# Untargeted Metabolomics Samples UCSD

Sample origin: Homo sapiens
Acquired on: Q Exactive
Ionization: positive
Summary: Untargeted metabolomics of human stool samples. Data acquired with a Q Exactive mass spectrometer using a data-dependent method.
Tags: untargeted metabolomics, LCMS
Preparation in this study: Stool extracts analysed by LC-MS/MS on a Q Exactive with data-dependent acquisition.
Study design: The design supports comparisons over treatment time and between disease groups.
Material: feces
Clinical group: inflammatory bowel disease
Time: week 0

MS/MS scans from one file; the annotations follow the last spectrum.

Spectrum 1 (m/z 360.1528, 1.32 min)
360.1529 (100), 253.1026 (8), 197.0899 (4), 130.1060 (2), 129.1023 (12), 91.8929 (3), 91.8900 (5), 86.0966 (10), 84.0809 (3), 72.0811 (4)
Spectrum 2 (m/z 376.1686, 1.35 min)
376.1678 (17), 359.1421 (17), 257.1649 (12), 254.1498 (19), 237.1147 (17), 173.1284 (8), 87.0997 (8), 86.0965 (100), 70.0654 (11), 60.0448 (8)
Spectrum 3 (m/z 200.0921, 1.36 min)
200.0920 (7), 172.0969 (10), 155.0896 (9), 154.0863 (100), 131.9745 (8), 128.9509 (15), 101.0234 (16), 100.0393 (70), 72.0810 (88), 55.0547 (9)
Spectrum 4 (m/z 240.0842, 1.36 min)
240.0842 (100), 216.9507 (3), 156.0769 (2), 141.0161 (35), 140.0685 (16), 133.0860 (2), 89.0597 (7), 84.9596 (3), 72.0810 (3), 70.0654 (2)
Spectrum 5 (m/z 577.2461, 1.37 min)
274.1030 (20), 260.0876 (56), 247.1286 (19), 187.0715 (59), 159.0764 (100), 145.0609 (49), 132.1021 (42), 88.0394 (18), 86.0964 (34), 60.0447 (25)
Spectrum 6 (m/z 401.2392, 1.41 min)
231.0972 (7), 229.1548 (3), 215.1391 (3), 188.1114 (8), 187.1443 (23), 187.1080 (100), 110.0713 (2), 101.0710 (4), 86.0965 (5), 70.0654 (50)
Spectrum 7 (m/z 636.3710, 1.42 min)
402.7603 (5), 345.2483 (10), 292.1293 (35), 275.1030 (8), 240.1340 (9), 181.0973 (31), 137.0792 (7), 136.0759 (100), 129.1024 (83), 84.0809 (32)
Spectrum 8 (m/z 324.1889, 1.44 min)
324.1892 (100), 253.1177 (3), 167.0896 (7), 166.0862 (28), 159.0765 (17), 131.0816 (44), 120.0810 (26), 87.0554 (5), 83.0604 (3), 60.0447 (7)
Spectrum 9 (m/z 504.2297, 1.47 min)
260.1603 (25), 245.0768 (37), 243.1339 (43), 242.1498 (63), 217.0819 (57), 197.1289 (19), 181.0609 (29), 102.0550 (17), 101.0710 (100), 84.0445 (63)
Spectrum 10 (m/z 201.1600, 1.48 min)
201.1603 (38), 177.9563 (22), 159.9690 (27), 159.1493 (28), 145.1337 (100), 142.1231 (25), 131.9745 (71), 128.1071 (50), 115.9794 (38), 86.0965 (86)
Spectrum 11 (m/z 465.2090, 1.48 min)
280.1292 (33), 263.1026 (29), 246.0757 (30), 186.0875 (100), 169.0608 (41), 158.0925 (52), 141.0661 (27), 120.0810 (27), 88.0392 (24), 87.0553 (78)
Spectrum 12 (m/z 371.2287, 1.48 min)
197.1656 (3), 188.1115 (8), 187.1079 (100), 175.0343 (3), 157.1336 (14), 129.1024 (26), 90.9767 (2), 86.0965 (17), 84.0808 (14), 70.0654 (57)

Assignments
1 (360.1528): Likely formula C16H23N3O5 ([M+Na]+, ion C16H23N3NaO5+). Another ion of the same compound would help confirm this.
Annotated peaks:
360.1529 precursor
197.0899 C7H14N2NaO3+
129.1023 C6H13N2O+
86.0966 C5H12N+
84.0809 C5H10N+
72.0811 C4H10N+
2 (376.1686): Ion formula probably C19H26N3O3S+.
Annotated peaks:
376.1678 precursor
359.1421 C19H23N2O3S+ (NH3 lost)
257.1649 C16H21N2O+
254.1498 C12H20N3O3+
173.1284 C8H17N2O2+
86.0965 C5H12N+
70.0654 C4H8N+
60.0448 C2H6NO+
3 (200.0921): Ion formula C9H14NO4+; adduct and structure open. Likely class: Carboxylic acids and derivatives.
Annotated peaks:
200.0920 precursor
172.0969 C8H14NO3+ (CO lost)
154.0863 C8H12NO2+ (CH2O2 lost)
101.0234 C4H5O3+ (C5H9NO lost)
100.0393 C4H6NO2+
72.0810 C4H10N+
55.0547 C4H7+
4 (240.0842): Likely formula C9H15NO5 ([M+Na]+, ion C9H15NNaO5+).
Chance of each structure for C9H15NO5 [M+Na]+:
2-(3-carboxypropanoylamino)-3-methylbutanoic acid, CC(C)C(NC(=O)CCC(=O)O)C(=O)O (0.24)
none of these (0.76)
Annotated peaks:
240.0842 precursor
141.0161 C4H6NaO4+ (C5H9NO lost)
140.0685 C5H11NNaO2+
133.0860 C6H13O3+
89.0597 C4H9O2+
72.0810 C4H10N+
70.0654 C4H8N+
5 (577.2461): Likely formula C22H36N6O12 ([M+H]+, ion C22H37N6O12+).
Annotated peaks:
274.1030 C10H16N3O6+
260.0876 C9H14N3O6+
247.1286 C10H19N2O5+
187.0715 C7H11N2O4+
159.0764 C6H11N2O3+
145.0609 C5H9N2O3+
132.1021 C6H14NO2+
88.0394 C3H6NO2+
86.0964 C5H12N+
60.0447 C2H6NO+
6 (401.2392): Likely formula C18H32N4O6 ([M+H]+, ion C18H33N4O6+). Likely class: Polypeptides.
Chance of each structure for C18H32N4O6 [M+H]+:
CCC(C)C(NC(=O)C(N)C(C)O)C(=O)N1CCCC1C(=O)NC(C)C(=O)O (in silico) (0.08)
CC(C)CC(NC(=O)C(N)C(C)O)C(=O)N1CCCC1C(=O)NC(C)C(=O)O (in silico) (0.06)
none of these (0.86)
Annotated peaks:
231.0972 C9H15N2O5+
187.1443 C9H19N2O2+
187.1080 C8H15N2O3+
101.0710 C4H9N2O+
86.0965 C5H12N+
70.0654 C4H8N+
7 (636.3710): Likely formula C30H49N7O8 ([M+H]+, ion C30H50N7O8+).
Chance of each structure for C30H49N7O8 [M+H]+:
CC(C)C(NC(=O)C(NC(=O)C(CCCCN)NC(=O)C(CCC(N)=O)NC(=O)C(N)Cc1ccc(O)cc1)C(C)C)C(=O)O (in silico) (0.22)
none of these (0.78)
Annotated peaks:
292.1293 C14H18N3O4+
275.1030 C14H15N2O4+
240.1340 C11H18N3O3+
181.0973 C9H13N2O2+
136.0759 C8H10NO+
129.1024 C6H13N2O+
84.0809 C5H10N+
8 (324.1889): Likely formula C14H27N3O4 ([M+Na]+, ion C14H27N3NaO4+). Another ion of the same compound would help confirm this.
Annotated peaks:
324.1892 precursor
166.0862 C9H12NO2+
159.0765 C6H11N2O3+
131.0816 C5H11N2O2+
120.0810 C8H10N+
87.0554 C3H7N2O+
83.0604 C4H7N2+
60.0447 C2H6NO+
9 (504.2297): Likely formula C20H33N5O10 ([M+H]+, ion C20H34N5O10+). Likely class: Polypeptides.
Chance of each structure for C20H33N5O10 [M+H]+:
CC(C)CC(NC(=O)C(CCC(N)=O)NC(=O)C(CCC(=O)O)NC(=O)C(N)CC(=O)O)C(=O)O (in silico) (0.15)
CCC(C)C(NC(=O)C(CCC(N)=O)NC(=O)C(CCC(=O)O)NC(=O)C(N)CC(=O)O)C(=O)O (in silico) (0.03)
none of these (0.82)
Annotated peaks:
260.1603 C11H22N3O4+
245.0768 C9H13N2O6+
243.1339 C11H19N2O4+
242.1498 C11H20N3O3+
217.0819 C8H13N2O5+
197.1289 C10H17N2O2+
181.0609 C8H9N2O3+
102.0550 C4H8NO2+
101.0710 C4H9N2O+
84.0445 C4H6NO+
10 (201.1600): Likely formula C10H20N2O2 ([M+H]+, ion C10H21N2O2+).
Chance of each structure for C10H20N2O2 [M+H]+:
CCC(=O)NCCCCCNC(C)=O (in silico) (0.15)
none of these (0.85)
Annotated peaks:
201.1603 precursor
159.1493 C8H19N2O+ (C2H2O lost)
145.1337 C7H17N2O+ (C3H4O lost)
142.1231 C8H16NO+ (C2H5NO lost)
128.1071 C7H14NO+ (C3H7NO lost)
86.0965 C5H12N+
11 (465.2090): Likely formula C20H28N6O7 ([M+H]+, ion C20H29N6O7+). Likely class: Polypeptides.
Chance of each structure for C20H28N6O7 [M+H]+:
CC(NC(=O)C(N)CC(N)=O)C(=O)NC(CC(N)=O)C(=O)NC(Cc1ccccc1)C(=O)O (in silico) (0.19)
none of these (0.81)
Annotated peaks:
280.1292 C13H18N3O4+
263.1026 C13H15N2O4+
246.0757 C13H12NO4+
186.0875 C7H12N3O3+
169.0608 C7H9N2O3+
158.0925 C6H12N3O2+
141.0661 C6H9N2O2+
120.0810 C8H10N+
88.0392 C3H6NO2+
87.0553 C3H7N2O+
12 (371.2287): Likely formula C17H30N4O5 ([M+H]+, ion C17H31N4O5+). Likely class: Polypeptides.
Annotated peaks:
187.1079 C8H15N2O3+
157.1336 C8H17N2O+
129.1024 C6H13N2O+
86.0965 C5H12N+
84.0808 C5H10N+
70.0654 C4H8N+
